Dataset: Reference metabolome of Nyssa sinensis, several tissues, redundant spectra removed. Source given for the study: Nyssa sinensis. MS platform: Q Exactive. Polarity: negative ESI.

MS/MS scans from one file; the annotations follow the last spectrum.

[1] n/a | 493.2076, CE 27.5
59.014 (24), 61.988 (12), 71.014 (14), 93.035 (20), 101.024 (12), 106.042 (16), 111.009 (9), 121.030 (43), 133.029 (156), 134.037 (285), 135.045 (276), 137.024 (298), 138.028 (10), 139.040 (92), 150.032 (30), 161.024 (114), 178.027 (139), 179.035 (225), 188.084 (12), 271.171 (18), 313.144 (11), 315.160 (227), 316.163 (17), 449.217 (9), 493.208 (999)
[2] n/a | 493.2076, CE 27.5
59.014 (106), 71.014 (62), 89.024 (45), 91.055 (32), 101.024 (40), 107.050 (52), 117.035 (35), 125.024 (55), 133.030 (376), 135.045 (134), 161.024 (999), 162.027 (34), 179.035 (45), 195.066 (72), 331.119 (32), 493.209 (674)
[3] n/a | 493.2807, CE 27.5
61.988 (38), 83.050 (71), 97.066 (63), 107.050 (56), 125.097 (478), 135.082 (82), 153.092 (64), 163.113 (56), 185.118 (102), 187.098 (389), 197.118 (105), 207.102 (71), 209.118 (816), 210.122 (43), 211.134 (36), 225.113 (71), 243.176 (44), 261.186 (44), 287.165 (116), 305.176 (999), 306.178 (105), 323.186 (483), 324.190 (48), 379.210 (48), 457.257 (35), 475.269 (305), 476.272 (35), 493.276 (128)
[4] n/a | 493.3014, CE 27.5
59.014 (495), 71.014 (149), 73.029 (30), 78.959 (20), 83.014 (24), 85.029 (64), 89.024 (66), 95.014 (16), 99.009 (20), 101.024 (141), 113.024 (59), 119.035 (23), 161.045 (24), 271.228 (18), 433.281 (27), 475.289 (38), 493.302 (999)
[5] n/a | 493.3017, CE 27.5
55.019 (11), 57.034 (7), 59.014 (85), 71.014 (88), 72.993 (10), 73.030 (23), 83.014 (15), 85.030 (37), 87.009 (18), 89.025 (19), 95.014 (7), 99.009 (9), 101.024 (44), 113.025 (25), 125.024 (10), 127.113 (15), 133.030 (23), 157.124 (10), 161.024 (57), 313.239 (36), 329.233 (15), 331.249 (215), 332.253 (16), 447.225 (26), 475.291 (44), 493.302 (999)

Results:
1 (493.2076): C25H33O10-; most likely C25H34O10 as [M-H]-. No structure assigned.
Fragment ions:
- 493.208: C25H33O10- (precursor)
- 271.171: C18H23O2-
- 179.035: C9H7O4-
- 178.027: C9H6O4-•
- 161.024: C9H5O3-
- 150.032: C8H6O3-•
- 139.040: C7H7O3-
- 137.024: C7H5O3-
- 135.045: C8H7O2-
- 134.037: C8H6O2-•
- 133.029: C8H5O2-
- 121.030: C7H5O2-
- 101.024: C4H5O3-
- 93.035: C6H5O-
- 71.014: C3H3O2-
- 59.014: C2H3O2-
2 (493.2076): C25H33O10-; most likely C25H34O10 as [M-H]-. No structure assigned. Likely class: Cinnamic acids and derivatives. (p = 0.98).
Fragment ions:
- 493.209: C25H33O10- (precursor)
- 195.066: C10H11O4-
- 179.035: C9H7O4-
- 161.024: C9H5O3-
- 135.045: C8H7O2-
- 133.030: C8H5O2-
- 125.024: C6H5O3-
- 107.050: C7H7O-
- 101.024: C4H5O3-
- 89.024: C3H5O3-
- 71.014: C3H3O2-
- 59.014: C2H3O2-
3 (493.2807): Best ion formula, uncertain: C27H41O8-.
Fragment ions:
- 493.276: C27H41O8- (precursor)
- 475.269: C27H39O7- loss of H2O
- 323.186: C18H27O5-
- 305.176: C18H25O4-
- 287.165: C18H23O3-
- 261.186: C17H25O2-
- 243.176: C17H23O-
- 225.113: C12H17O4-
- 209.118: C12H17O3-
- 207.102: C12H15O3-
- 197.118: C11H17O3-
- 187.098: C9H15O4-
- 185.118: C10H17O3-
- 163.113: C11H15O-
- 153.092: C9H13O2-
- 135.082: C9H11O-
- 125.097: C8H13O-
- 107.050: C7H7O-
- 97.066: C6H9O-
- 83.050: C5H7O-
4 (493.3014): C24H45O10-; most likely C24H46O10 as [M-H]-. No structure assigned.
Fragment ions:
- 493.302: C24H45O10- (precursor)
- 433.281: C22H41O8- loss of C2H4O2
- 161.045: C6H9O5-
- 119.035: C4H7O4-
- 113.024: C5H5O3-
- 101.024: C4H5O3-
- 99.009: C4H3O3-
- 89.024: C3H5O3-
- 85.029: C4H5O2-
- 83.014: C4H3O2-
- 73.029: C3H5O2-
- 71.014: C3H3O2-
- 59.014: C2H3O2-
5 (493.3017): C24H45O10-; most likely C24H46O10 as [M-H]-. No structure assigned. (p = 0.98).
Fragment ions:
- 493.302: C24H45O10- (precursor)
- 475.291: C24H43O9- loss of H2O
- 331.249: C18H35O5-
- 329.233: C18H33O5-
- 313.239: C18H33O4-
- 161.024: C9H5O3-
- 157.124: C9H17O2-
- 133.030: C8H5O2-
- 127.113: C8H15O-
- 125.024: C6H5O3-
- 113.025: C5H5O3-
- 101.024: C4H5O3-
- 99.009: C4H3O3-
- 89.025: C3H5O3-
- 87.009: C3H3O3-
- 85.030: C4H5O2-
- 83.014: C4H3O2-
- 73.030: C3H5O2-
- 72.993: C2HO3-
- 71.014: C3H3O2-
- 59.014: C2H3O2-
- 55.019: C3H3O-
